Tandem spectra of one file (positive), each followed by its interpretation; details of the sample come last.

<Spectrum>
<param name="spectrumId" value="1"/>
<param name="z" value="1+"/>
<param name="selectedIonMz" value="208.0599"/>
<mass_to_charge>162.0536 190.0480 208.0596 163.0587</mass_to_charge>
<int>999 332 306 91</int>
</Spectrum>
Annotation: C10H10NO4+; most likely C10H9NO4 as [M+H]+. No structure assigned. Observed at 127 s.
Possible structures for C10H9NO4 [M+H]+ (probability): 2-(6-hydroxy-2-oxo-1,3-dihydroindol-3-yl)acetic acid, O=C(O)CC1C(=O)Nc2cc(O)ccc21: 0.08; 2-(7-hydroxy-2-oxo-1,3-dihydroindol-3-yl)acetic acid, O=C(O)CC1C(=O)Nc2c(O)cccc21: 0.07; 2-(5-hydroxy-2-oxo-1,3-dihydroindol-3-yl)acetic acid, O=C(O)CC1C(=O)Nc2ccc(O)cc21 (in silico): 0.05; other: 0.80
Fragment ions: 208.0596 = C10H10NO4+ precursor; 190.0480 = C10H8NO3+ (H2O lost); 162.0536 = C9H8NO2+ (CH2O2 lost)

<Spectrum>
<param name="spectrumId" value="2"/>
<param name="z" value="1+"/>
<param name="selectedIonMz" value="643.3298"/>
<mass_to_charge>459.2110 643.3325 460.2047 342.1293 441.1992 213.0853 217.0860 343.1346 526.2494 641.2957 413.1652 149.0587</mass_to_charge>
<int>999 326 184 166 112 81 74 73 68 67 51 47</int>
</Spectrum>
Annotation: C28H47N6O11+; most likely C28H46N6O11 as [M+H]+. No structure assigned. Observed at 149 s.
Fragment ions: 643.3325 = C28H47N6O11+ precursor; 526.2494 = C23H36N5O9+ (C5H11NO2 lost); 460.2047 = C18H30N5O9+ (C10H17NO2 lost); 459.2110 = C19H31N4O9+ (C9H16N2O2 lost); 441.1992 = C19H29N4O8+; 149.0587 = C9H9O2+

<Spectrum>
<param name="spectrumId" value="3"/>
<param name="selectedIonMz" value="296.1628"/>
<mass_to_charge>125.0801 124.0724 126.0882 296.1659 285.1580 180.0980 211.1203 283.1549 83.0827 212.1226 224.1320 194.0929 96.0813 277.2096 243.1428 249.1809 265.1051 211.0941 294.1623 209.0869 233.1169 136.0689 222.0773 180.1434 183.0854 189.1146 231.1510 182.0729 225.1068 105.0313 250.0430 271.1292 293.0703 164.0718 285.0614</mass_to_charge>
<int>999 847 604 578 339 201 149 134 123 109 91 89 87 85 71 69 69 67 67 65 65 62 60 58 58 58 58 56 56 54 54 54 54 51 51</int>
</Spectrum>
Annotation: Not annotated. Observed at 183 s.

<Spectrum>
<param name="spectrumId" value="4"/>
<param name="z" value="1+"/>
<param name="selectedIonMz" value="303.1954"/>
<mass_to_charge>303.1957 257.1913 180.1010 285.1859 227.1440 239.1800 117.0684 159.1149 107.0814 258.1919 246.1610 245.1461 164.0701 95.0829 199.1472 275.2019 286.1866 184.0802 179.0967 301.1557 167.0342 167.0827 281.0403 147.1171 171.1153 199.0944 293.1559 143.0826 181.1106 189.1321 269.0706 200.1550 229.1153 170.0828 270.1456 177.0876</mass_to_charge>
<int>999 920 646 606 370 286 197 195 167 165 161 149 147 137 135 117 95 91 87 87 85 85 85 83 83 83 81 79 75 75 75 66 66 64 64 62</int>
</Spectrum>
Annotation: Composition C19H27O3+; not identified further. Observed at 191 s.
Fragment ions: 303.1957 = C19H27O3+ precursor; 285.1859 = C19H25O2+ (H2O lost); 275.2019 = C18H27O2+ (CO lost); 257.1913 = C18H25O+ (CH2O2 lost); 239.1800 = C18H23+ (CH2O2 + H2O lost); 227.1440 = C16H19O+ (C3H8O2 lost); 199.1472 = C15H19+ (C4H8O3 lost); 171.1153 = C13H15+ (C6H12O3 lost); 159.1149 = C12H15+ (C7H12O3 lost); 147.1171 = C11H15+ (C8H12O3 lost); 117.0684 = C9H9+ (C10H18O3 lost)

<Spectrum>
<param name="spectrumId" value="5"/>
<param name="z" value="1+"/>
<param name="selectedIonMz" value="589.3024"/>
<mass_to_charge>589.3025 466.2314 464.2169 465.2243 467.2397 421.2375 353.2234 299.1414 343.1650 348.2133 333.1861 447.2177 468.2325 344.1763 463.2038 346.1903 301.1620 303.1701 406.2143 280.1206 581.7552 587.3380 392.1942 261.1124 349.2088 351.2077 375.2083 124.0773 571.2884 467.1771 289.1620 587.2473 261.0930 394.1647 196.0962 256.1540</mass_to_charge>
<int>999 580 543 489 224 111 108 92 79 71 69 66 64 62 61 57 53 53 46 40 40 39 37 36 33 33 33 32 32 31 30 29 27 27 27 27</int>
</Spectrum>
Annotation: C33H41N4O6+; most likely C33H40N4O6 as [M+H]+. No structure assigned. Likely class: Tetrapyrroles and derivatives. Observed at 202 s.
Possible structures for C33H40N4O6 [M+H]+ (probability): CC=C1C(=CC2=NC(=Cc3[nH]c(CC4NC(=O)C(CC)=C4C)c(C)c3CCC(=O)O)C(CCC(=O)O)=C2C)NC(=O)C1C (in silico): 0.12; other: 0.88
Fragment ions: 589.3025 = C33H41N4O6+ precursor; 571.2884 = C33H39N4O5+ (H2O lost); 468.2325 = C27H34NO6+ (C6H7N3 lost); 465.2243 = C28H33O6+ (C5H8N4 lost); 463.2038 = C30H27N2O3+ (C3H14N2O3 lost); 394.1647 = C23H24NO5+ (C10H17N3O lost); 392.1942 = C23H26N3O3+ (C10H15NO3 lost); 346.1903 = C22H24N3O+; 344.1763 = C22H22N3O+; 333.1861 = C23H25O2+; 299.1414 = C22H19O+; 256.1540 = C13H22NO4+; 196.0962 = C10H14NO3+

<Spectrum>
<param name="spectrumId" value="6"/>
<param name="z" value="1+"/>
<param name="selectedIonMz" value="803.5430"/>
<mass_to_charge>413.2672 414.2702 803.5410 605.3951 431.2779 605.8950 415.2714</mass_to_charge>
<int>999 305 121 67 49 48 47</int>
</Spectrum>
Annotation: Composition C48H76NaO8+; not identified further. Likely class: Steroids and steroid derivatives. Observed at 237 s.
Fragment ions: 803.5410 = C48H76NaO8+ precursor; 605.3951 = C33H58NaO8+ (C15H18 lost)

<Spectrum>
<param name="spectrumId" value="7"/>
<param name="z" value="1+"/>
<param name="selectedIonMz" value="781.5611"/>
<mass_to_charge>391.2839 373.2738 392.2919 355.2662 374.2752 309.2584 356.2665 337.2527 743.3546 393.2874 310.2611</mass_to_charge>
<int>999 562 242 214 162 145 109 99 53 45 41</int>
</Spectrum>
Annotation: Composition C48H77O8+; not identified further. Likely class: Steroids and steroid derivatives. Observed at 238 s.
Fragment ions: 391.2839 = C24H39O4+; 373.2738 = C24H37O3+; 337.2527 = C24H33O+; 309.2584 = C23H33+

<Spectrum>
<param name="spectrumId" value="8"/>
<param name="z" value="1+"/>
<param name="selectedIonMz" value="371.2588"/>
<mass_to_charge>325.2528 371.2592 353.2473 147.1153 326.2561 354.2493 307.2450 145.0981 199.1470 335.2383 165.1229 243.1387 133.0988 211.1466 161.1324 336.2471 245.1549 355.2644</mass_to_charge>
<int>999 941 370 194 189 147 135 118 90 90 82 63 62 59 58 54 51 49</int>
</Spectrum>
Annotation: Composition C24H35O3+; not identified further. Likely class: Steroids and steroid derivatives. Observed at 239 s.
Fragment ions: 371.2592 = C24H35O3+ precursor; 353.2473 = C24H33O2+ (H2O lost); 335.2383 = C24H31O+ (2 H2O lost); 325.2528 = C23H33O+ (CH2O2 lost); 245.1549 = C16H21O2+ (C8H14O lost); 243.1387 = C16H19O2+ (C8H16O lost); 211.1466 = C16H19+ (C8H16O3 lost); 199.1470 = C15H19+ (C9H16O3 lost); 161.1324 = C12H17+; 147.1153 = C11H15+

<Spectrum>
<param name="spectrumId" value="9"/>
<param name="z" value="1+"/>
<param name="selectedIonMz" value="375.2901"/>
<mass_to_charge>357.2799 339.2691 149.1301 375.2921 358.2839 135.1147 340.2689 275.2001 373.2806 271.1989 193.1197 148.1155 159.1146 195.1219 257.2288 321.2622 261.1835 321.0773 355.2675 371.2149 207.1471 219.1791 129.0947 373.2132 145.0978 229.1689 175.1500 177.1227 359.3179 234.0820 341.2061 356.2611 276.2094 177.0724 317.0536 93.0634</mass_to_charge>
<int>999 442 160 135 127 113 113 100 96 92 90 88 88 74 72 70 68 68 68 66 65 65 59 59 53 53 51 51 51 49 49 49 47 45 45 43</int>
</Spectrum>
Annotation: Composition C24H39O3+; not identified further. Observed at 285 s.
Fragment ions: 375.2921 = C24H39O3+ precursor; 357.2799 = C24H37O2+ (H2O lost); 339.2691 = C24H35O+ (2 H2O lost); 275.2001 = C18H27O2+ (C6H12O lost); 261.1835 = C17H25O2+ (C7H14O lost); 193.1197 = C12H17O2+ (C12H22O lost); 159.1146 = C12H15+; 149.1301 = C11H17+; 135.1147 = C10H15+

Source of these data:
Sample origin: Homo sapiens
Mass spectrometer: maXis
Project: DrugMetabolism
Accession: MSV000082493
